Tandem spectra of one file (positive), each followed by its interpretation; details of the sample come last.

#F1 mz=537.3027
70.065 : 100 <C4H8N+>
86.096 : 6 <C5H12N+>
116.071 : 7 <C5H10NO2+>
127.087 : 38 <C6H11N2O+>
155.081 : 33 <C7H11N2O2+>
173.092 : 8 <C7H13N2O3+>
183.149 : 17 <C10H19N2O+>
211.144 : 11 <C11H19N2O2+>
229.155 : 13 <C11H21N2O3+>
234.124 : 4 <C12H16N3O2+>
252.134 : 14 <C12H18N3O3+>
254.150 : 10 <C12H20N3O3+>
268.165 : 8 <C13H22N3O3+>
272.161 : 7 <C12H22N3O4+>
309.157 : 10 <C14H21N4O4+>
329.183 : 12 <C14H25N4O5+>
337.224 : 28
338.227 : 7
365.219 : 22 <C18H29N4O4+>
366.222 : 5
383.229 : 23 <C18H31N4O5+>
384.233 : 5
394.245 : 7 <C19H32N5O4+>
422.240 : 18 <C20H32N5O5+>
423.244 : 4
440.249 : 6 <C20H34N5O6+ (C5H7NO lost)>
480.284 : 4 <C23H38N5O6+ (C2H3NO lost)>
537.303 : 50 <C25H41N6O7+ (precursor)>
-> Ion C25H41N6O7+, likely [M+H]+ of C25H40N6O7; structure open. Class: Polypeptides. tR 452 s.

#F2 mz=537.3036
70.065 : 100 <C4H8N+>
71.068 : 3
86.097 : 8 <C5H12N+>
116.070 : 11 <C5H10NO2+>
127.087 : 33 <C6H11N2O+>
155.082 : 25 <C7H11N2O2+>
173.092 : 19 <C7H13N2O3+>
183.149 : 24 <C10H19N2O+>
211.145 : 10 <C11H19N2O2+>
240.171 : 3
252.135 : 20 <C12H18N3O3+>
254.150 : 4
268.165 : 8 <C13H22N3O3+>
272.161 : 4
329.182 : 5 <C14H25N4O5+>
337.187 : 9 <C16H25N4O4+>
337.223 : 46
338.227 : 10
365.182 : 3
365.218 : 28 <C18H29N4O4+>
366.221 : 6
383.230 : 17 <C18H31N4O5+>
384.232 : 4
394.245 : 11 <C19H32N5O4+>
422.240 : 28 <C20H32N5O5+>
423.243 : 3
440.251 : 9 <C20H34N5O6+ (C5H7NO lost)>
537.303 : 51 <C25H41N6O7+ (precursor)>
-> Ion C25H41N6O7+, likely [M+H]+ of C25H40N6O7; structure open. Class: Polypeptides. tR 449 s.
Candidates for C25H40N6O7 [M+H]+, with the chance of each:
CCC(C)C(NC(=O)C1CCCN1C(=O)CNC(=O)C1CCCN1)C(=O)NCC(=O)N1CCCC1C(=O)O 48%
CC(C)CC(NC(=O)C1CCCN1C(=O)CNC(=O)C1CCCN1)C(=O)NCC(=O)N1CCCC1C(=O)O (in silico) 6%
none of these 46%

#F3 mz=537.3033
70.065 : 100 <C4H8N+>
86.096 : 6 <C5H12N+>
116.071 : 11 <C5H10NO2+>
127.087 : 35 <C6H11N2O+>
155.082 : 32 <C7H11N2O2+>
173.093 : 15 <C7H13N2O3+>
183.149 : 25 <C10H19N2O+>
184.153 : 3
211.145 : 12 <C11H19N2O2+>
252.135 : 15 <C12H18N3O3+>
254.151 : 9 <C12H20N3O3+>
268.166 : 13 <C13H22N3O3+>
272.161 : 6 <C12H22N3O4+>
286.177 : 4 <C13H24N3O4+>
325.187 : 5 <C15H25N4O4+>
329.182 : 10 <C14H25N4O5+>
337.188 : 4
337.224 : 42
338.227 : 9
365.219 : 34 <C18H29N4O4+>
366.223 : 6
383.229 : 23 <C18H31N4O5+>
384.233 : 4
394.245 : 10 <C19H32N5O4+>
422.240 : 33 <C20H32N5O5+>
423.244 : 5
440.251 : 9 <C20H34N5O6+ (C5H7NO lost)>
537.303 : 61 <C25H41N6O7+ (precursor)>
-> Ion C25H41N6O7+, likely [M+H]+ of C25H40N6O7; structure open. Class: Polypeptides. tR 451 s.

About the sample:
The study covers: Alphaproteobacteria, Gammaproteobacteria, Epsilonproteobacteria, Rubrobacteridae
Mass spectrometer: maXis
Study design: Sixty difficult-to-grow marine and terrestrial bacterial strains from four phyla were cultivated and their intracellular metabolomes profiled by LC-MS/MS. The aim was to compare metabolic potential across strains and phyla and pre-select promising producers of novel natural products. The design has one extract per strain and no treatment groups.
Sample: material: bacterial cells; method: C18 reversed phase, positive ESI, maXis QToF; extract: acetone extract of biomass
Data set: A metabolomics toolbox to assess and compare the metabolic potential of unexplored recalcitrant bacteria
Tags: recalcitrant bacteria, marine bacteria, soil bacteria, novel bacteria species
MassIVE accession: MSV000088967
